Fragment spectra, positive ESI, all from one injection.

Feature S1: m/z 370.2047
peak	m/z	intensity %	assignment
1	370.205	13	C19H32NO4S+ (precursor)
2	231.175	20	C16H23O+
3	213.164	10	C16H21+
4	189.164	19	C14H21+
5	147.117	10	C11H15+
6	140.038	100	C3H10NO3S+
7	133.101	9	C10H13+
8	119.085	7	C9H11+
9	107.086	6	C8H11+
10	105.070	7	C8H9+
Annotation: The ion is C19H32NO4S+. Retention 9.2 min.

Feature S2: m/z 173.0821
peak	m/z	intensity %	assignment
1	173.082	95	C9H9N4+ (precursor)
2	150.066	20
3	146.071	16	C8H8N3+ (loss of HCN)
4	133.064	9
5	132.056	100	C7H6N3+ (loss of C2H3N)
6	122.072	3
7	121.064	3
8	108.056	3
9	105.045	12	C6H5N2+ (loss of C3H4N2)
10	91.029	72	C5H3N2+ (loss of C4H6N2)
Annotation: The ion is C9H9N4+. Retention 12.0 min.

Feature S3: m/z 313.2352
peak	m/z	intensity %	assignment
1	313.236	100	C16H34NaO4+ (precursor)
2	277.217	3
3	123.117	3	C9H15+
4	121.101	3	C9H13+
5	119.086	2	C9H11+
6	109.101	5	C8H13+
7	107.086	3	C8H11+
8	95.086	7	C7H11+
9	83.086	3	C6H11+
10	81.070	4	C6H9+
Annotation: C16H34NaO4+; most likely C16H34O4 as [M+Na]+. No structure assigned. Another ion of the same compound would help confirm this. Retention 10.4 min.

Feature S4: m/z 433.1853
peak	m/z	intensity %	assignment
1	433.189	100	C23H29O8+ (precursor)
2	415.215	18
3	415.170	27
4	397.161	19
5	387.179	16	C22H27O6+ (loss of CH2O2)
6	369.170	37	C22H25O5+ (loss of CH2O2 + H2O)
7	351.196	16
8	351.160	16	C22H23O4+ (loss of CH6O4)
9	107.086	19	C8H11+
10	95.086	15	C7H11+
Annotation: The ion is C23H29O8+. Retention 6.4 min.

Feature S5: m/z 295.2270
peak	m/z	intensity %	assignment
1	295.227	59	C18H31O3+ (precursor)
2	277.217	43	C18H29O2+ (loss of H2O)
3	239.070	19
4	149.133	100	C11H17+
5	137.096	18	C9H13O+
6	121.101	21	C9H13+
7	109.101	54	C8H13+
8	107.086	32	C8H11+
9	95.086	31	C7H11+
10	81.070	19	C6H9+
Annotation: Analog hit: 1-methyl-4-(6-methylhept-5-en-2-yl)-2,3-dioxabicyclo[2.2.2]oct-5-ene | CC(C)=CCCC(C)C12C=CC(C)(CC1)OO2 | [M+H]+ | delta +58.0419 | +C3H6O. Ion C18H31O3+, neutral C18H30O3. The scaffold is a hypothesis. Retention 10.2 min.

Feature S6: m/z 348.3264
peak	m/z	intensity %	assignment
1	348.327	12	C23H42NO+ (precursor)
2	331.187	4
3	285.186	3
4	219.175	100	C15H23O+
5	203.143	3
6	130.159	9	C8H20N+
7	129.055	2
8	119.086	5	C9H11+
9	111.044	4
10	91.054	4	C7H7+
Annotation: The ion is C23H42NO+. Retention 9.7 min.

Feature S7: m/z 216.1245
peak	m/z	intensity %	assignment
1	216.126	100	C11H14N5+ (precursor)
2	189.111	17
3	176.106	19	C9H12N4+•
4	175.098	82	C9H11N4+ (loss of C2H3N)
5	174.088	18
6	173.989	41
7	134.071	78	C7H8N3+ (loss of C4H6N2)
8	107.061	22	C6H7N2+
9	97.076	16	C5H9N2+
10	87.977	67
Annotation: The ion is C11H14N5+. Retention 12.0 min.

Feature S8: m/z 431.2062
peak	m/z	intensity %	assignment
1	431.206	100	C24H31O7+ (precursor)
2	413.195	30	C24H29O6+ (loss of H2O)
3	385.201	16	C23H29O5+ (loss of CH2O2)
4	157.102	14	C12H13+
5	145.102	17	C11H13+
6	133.102	15	C10H13+
7	121.101	18	C9H13+
8	119.086	16	C9H11+
9	107.086	17	C8H11+
10	95.086	20	C7H11+
Annotation: The ion is C24H31O7+. Retention 7.9 min.

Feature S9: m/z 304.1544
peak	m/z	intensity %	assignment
1	304.155	100	C17H22NO4+ (precursor)
2	287.107	2
3	286.147	3
4	286.113	1
5	269.102	2
6	258.149	2	C16H20NO2+ (loss of CH2O2)
7	251.091	2
8	223.097	2	C12H15O4+ (loss of C5H7N)
9	146.096	4	C10H12N+
10	120.081	1	C8H10N+
Annotation: The ion is C17H22NO4+. Retention 2.8 min.
Candidates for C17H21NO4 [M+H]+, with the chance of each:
Hydromorphinol, CN1CCC23c4c5ccc(O)c4OC2C(O)CCC3(O)C1C5 10%
none of these 90%

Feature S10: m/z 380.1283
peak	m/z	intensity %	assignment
1	380.129	22	C25H18NO3+ (precursor)
2	362.119	9	C25H16NO2+ (loss of H2O)
3	339.158	2
4	289.074	3
5	286.087	100	C19H12NO2+ (loss of C6H6O)
6	274.086	5	C18H12NO2+
7	258.092	2
8	107.049	30	C7H7O+
Annotation: C25H18NO3+; most likely C25H17NO3 as [M+H]+. No structure assigned. Retention 9.0 min.

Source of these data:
Source given for the study: environmental samples
Mass spectrometer: Q Exactive
Preparation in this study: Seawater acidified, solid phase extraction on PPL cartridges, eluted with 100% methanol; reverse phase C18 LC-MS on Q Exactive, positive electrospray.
Setting: AMZ
Material: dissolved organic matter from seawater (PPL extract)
Extract: solid phase extraction (PPL), methanol
Latitude and longitude as deposited: 18.50 N, 108.50 W
Method: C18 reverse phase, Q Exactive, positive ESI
Title: Lab ETNP 2017 and 2018
MassIVE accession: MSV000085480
